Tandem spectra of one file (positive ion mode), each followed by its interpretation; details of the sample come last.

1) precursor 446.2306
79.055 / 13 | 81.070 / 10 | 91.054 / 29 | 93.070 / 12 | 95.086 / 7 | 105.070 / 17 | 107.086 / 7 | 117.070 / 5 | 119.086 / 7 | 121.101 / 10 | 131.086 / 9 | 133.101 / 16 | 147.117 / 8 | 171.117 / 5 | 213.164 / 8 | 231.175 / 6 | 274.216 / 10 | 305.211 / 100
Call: lysophosphatidylethanolamine; LPE 16:4; C21H36NO7P; [M+H]+. Eluted at 521 s.
Peak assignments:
- 79.055 C6H7+
- 81.070 C6H9+
- 91.054 C7H7+
- 93.070 C7H9+
- 95.086 C7H11+
- 105.070 C8H9+
- 107.086 C8H11+
- 117.070 C9H9+
- 119.086 C9H11+
- 121.101 C9H13+
- 131.086 C10H11+
- 133.101 C10H13+
- 147.117 C11H15+
- 171.117 C13H15+
- 213.164 C16H21+
- 231.175 C16H23O+
- 274.216 C18H28NO+
- 305.211 C19H29O3+

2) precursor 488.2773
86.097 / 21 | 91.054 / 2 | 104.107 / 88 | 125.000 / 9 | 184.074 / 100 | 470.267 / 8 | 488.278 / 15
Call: Fragments are those of a lysophosphatidylcholine. Mass fits LPC 16:4, C24H42NO7P, as [M+H]+. Eluted at 524 s.
Peak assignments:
- 86.097 C5H12N+
- 104.107 C5H14NO+
- 125.000 C2H6O4P+
- 184.074 C5H15NO4P+
- 470.267 C24H41NO6P+ (H2O lost)
- 488.278 C24H43NO7P+ (precursor)

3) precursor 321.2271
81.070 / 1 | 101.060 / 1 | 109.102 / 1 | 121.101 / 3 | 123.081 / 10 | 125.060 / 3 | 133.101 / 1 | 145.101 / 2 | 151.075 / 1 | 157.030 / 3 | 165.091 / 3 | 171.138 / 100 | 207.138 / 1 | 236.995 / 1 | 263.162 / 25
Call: Ion C16H33O6+, likely [M+H]+ of C16H32O6; structure open. Likely class: Fatty Acyls. Eluted at 527 s.
Structure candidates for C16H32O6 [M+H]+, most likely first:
- 0.24 2-[2-[2-(2-hydroxyethoxy)ethoxy]ethoxy]ethyl octanoate, CCCCCCCC(=O)OCCOCCOCCOCCO
- 0.76 not listed
Peak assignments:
- 123.081 C8H11O+
- 171.138 C10H19O2+

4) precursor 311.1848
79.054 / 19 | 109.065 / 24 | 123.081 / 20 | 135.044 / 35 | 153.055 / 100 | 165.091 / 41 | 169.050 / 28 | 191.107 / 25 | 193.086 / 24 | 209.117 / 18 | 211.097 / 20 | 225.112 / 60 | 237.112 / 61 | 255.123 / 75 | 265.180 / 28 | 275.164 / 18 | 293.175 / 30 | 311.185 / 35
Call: Composition C17H27O5+; not identified further. Eluted at 521 s.
Peak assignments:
- 79.054 C6H7+
- 109.065 C7H9O+
- 123.081 C8H11O+
- 135.044 C8H7O2+
- 153.055 C8H9O3+
- 165.091 C10H13O2+
- 169.050 C8H9O4+
- 191.107 C12H15O2+
- 193.086 C11H13O3+
- 209.117 C12H17O3+
- 211.097 C11H15O4+
- 225.112 C12H17O4+ (C5H10O lost)
- 237.112 C13H17O4+ (C4H10O lost)
- 255.123 C13H19O5+ (C4H8 lost)
- 265.180 C16H25O3+ (CH2O2 lost)
- 275.164 C17H23O3+ (2 H2O lost)
- 293.175 C17H25O4+ (H2O lost)
- 311.185 C17H27O5+ (precursor)

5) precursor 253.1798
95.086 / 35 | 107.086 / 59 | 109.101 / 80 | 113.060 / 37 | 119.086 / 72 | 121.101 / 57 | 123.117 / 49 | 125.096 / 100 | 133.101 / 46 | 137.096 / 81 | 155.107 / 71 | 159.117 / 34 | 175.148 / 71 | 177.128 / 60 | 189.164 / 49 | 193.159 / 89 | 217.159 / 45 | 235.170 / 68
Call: Composition C15H25O3+; not identified further. Eluted at 528 s.
Peak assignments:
- 95.086 C7H11+
- 107.086 C8H11+
- 109.101 C8H13+
- 113.060 C6H9O2+
- 119.086 C9H11+
- 121.101 C9H13+
- 123.117 C9H15+
- 125.096 C8H13O+
- 133.101 C10H13+
- 137.096 C9H13O+
- 155.107 C9H15O2+ (C6H10O lost)
- 159.117 C12H15+ (C3H10O3 lost)
- 175.148 C13H19+ (C2H6O3 lost)
- 177.128 C12H17O+ (C3H8O2 lost)
- 189.164 C14H21+ (CH2O2 + H2O lost)
- 193.159 C13H21O+ (C2H4O2 lost)
- 217.159 C15H21O+ (2 H2O lost)
- 235.170 C15H23O2+ (H2O lost)

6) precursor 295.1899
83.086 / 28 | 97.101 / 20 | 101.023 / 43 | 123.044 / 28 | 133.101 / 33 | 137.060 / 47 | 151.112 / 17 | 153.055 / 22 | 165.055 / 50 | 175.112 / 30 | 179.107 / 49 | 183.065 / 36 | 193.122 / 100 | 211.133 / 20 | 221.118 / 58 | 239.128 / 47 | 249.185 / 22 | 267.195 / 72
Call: Composition C17H27O4+; not identified further. Eluted at 528 s.
Peak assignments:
- 83.086 C6H11+
- 97.101 C7H13+
- 101.023 C4H5O3+
- 123.044 C7H7O2+
- 133.101 C10H13+
- 137.060 C8H9O2+
- 151.112 C10H15O+
- 153.055 C8H9O3+
- 165.055 C9H9O3+
- 175.112 C12H15O+
- 179.107 C11H15O2+
- 183.065 C9H11O4+
- 193.122 C12H17O2+
- 211.133 C12H19O3+ (C5H8O lost)
- 221.118 C13H17O3+ (C4H10O lost)
- 239.128 C13H19O4+ (C4H8 lost)
- 249.185 C16H25O2+ (CH2O2 lost)
- 267.195 C16H27O3+ (CO lost)

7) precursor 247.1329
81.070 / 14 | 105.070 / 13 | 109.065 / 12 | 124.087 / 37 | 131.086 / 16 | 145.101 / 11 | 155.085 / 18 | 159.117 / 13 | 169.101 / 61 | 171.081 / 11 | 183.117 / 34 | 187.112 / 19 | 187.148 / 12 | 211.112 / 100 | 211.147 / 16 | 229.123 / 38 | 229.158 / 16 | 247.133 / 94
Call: Composition C15H19O3+; not identified further. Eluted at 516 s.
Peak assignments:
- 81.070 C6H9+
- 105.070 C8H9+
- 109.065 C7H9O+
- 131.086 C10H11+
- 145.101 C11H13+
- 155.085 C12H11+ (C3H8O3 lost)
- 159.117 C12H15+ (C3H4O3 lost)
- 169.101 C13H13+ (C2H6O3 lost)
- 171.081 C12H11O+ (C3H8O2 lost)
- 183.117 C14H15+ (CH2O2 + H2O lost)
- 187.112 C13H15O+ (C2H4O2 lost)
- 211.112 C15H15O+ (2 H2O lost)
- 229.123 C15H17O2+ (H2O lost)
- 247.133 C15H19O3+ (precursor)

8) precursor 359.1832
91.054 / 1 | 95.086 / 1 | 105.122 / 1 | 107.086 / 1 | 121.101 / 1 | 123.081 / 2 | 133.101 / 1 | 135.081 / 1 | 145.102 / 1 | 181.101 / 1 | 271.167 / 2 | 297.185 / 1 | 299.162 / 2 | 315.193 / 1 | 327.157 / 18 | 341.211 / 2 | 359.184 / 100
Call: Ion C16H32KO6+, likely [M+K]+ of C16H32O6; structure open. Likely class: Fatty Acyls. This ion alone may not settle the call. Eluted at 526 s.
Peak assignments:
- 91.054 C7H7+
- 95.086 C7H11+
- 107.086 C8H11+
- 121.101 C9H13+
- 123.081 C8H11O+
- 133.101 C10H13+
- 135.081 C9H11O+
- 145.102 C11H13+
- 271.167 C13H28KO3+ (C3H4O3 lost)
- 299.162 C14H28KO4+ (C2H4O2 lost)
- 315.193 C15H32KO4+ (CO2 lost)
- 327.157 C15H28KO5+ (CH4O lost)
- 359.184 C16H32KO6+ (precursor)

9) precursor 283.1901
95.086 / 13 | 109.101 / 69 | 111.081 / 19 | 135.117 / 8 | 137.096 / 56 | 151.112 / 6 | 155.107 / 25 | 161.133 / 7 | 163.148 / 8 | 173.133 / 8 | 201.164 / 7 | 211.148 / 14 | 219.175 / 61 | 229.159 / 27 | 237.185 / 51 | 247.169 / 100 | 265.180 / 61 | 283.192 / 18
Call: Composition C16H27O4+; not identified further. Eluted at 518 s.
Peak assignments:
- 95.086 C7H11+
- 109.101 C8H13+
- 111.081 C7H11O+
- 135.117 C10H15+
- 137.096 C9H13O+
- 151.112 C10H15O+
- 155.107 C9H15O2+
- 161.133 C12H17+
- 163.148 C12H19+
- 173.133 C13H17+
- 201.164 C15H21+ (CH6O4 lost)
- 211.148 C16H19+ (H8O4 lost)
- 219.175 C15H23O+ (CH2O2 + H2O lost)
- 229.159 C16H21O+ (3 H2O lost)
- 237.185 C15H25O2+ (CH2O2 lost)
- 247.169 C16H23O2+ (2 H2O lost)
- 265.180 C16H25O3+ (H2O lost)
- 283.192 C16H27O4+ (precursor)

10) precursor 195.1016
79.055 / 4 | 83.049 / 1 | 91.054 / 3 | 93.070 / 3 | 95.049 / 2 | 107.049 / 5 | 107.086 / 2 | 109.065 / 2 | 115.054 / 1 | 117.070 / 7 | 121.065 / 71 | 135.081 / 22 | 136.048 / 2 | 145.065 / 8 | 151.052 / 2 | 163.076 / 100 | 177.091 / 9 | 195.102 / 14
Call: Composition C11H15O3+; not identified further. Eluted at 519 s.
Peak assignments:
- 107.049 C7H7O+ (C4H8O2 lost)
- 117.070 C9H9+ (C2H6O3 lost)
- 121.065 C8H9O+ (C3H6O2 lost)
- 135.081 C9H11O+ (C2H4O2 lost)
- 145.065 C10H9O+ (CH6O2 lost)
- 163.076 C10H11O2+ (CH4O lost)
- 177.091 C11H13O2+ (H2O lost)
- 195.102 C11H15O3+ (precursor)

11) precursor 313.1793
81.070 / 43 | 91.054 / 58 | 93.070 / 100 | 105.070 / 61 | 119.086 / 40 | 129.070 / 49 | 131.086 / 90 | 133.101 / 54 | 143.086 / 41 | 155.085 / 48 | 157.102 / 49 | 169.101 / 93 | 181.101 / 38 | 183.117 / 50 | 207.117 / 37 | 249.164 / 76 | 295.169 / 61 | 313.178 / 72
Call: Composition C20H25O3+; not identified further. Eluted at 514 s.
Peak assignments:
- 81.070 C6H9+
- 91.054 C7H7+
- 93.070 C7H9+
- 105.070 C8H9+
- 119.086 C9H11+
- 129.070 C10H9+
- 131.086 C10H11+
- 133.101 C10H13+
- 143.086 C11H11+
- 155.085 C12H11+
- 157.102 C12H13+
- 169.101 C13H13+
- 181.101 C14H13+
- 183.117 C14H15+
- 207.117 C16H15+
- 249.164 C19H21+ (CH2O2 + H2O lost)
- 295.169 C20H23O2+ (H2O lost)
- 313.178 C20H25O3+ (precursor)

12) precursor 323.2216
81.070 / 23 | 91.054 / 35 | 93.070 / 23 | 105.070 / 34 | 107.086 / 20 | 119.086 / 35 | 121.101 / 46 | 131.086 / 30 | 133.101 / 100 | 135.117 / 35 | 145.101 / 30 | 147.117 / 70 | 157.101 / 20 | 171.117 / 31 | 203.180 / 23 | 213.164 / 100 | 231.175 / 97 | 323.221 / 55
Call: Composition C19H31O4+; not identified further. Eluted at 515 s.
Peak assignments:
- 81.070 C6H9+
- 91.054 C7H7+
- 93.070 C7H9+
- 105.070 C8H9+
- 107.086 C8H11+
- 119.086 C9H11+
- 121.101 C9H13+
- 131.086 C10H11+
- 133.101 C10H13+
- 135.117 C10H15+
- 145.101 C11H13+
- 147.117 C11H15+
- 157.101 C12H13+
- 171.117 C13H15+
- 203.180 C15H23+
- 213.164 C16H21+
- 231.175 C16H23O+ (C3H8O3 lost)
- 323.221 C19H31O4+ (precursor)

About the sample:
Organism: Pseudo-nitzschia multiseries
Instrument: Q-Exactive
Material: culture dissolved organic matter
Extract: filtered (DOM)
Study: Pseudonitzschia Metabolomes
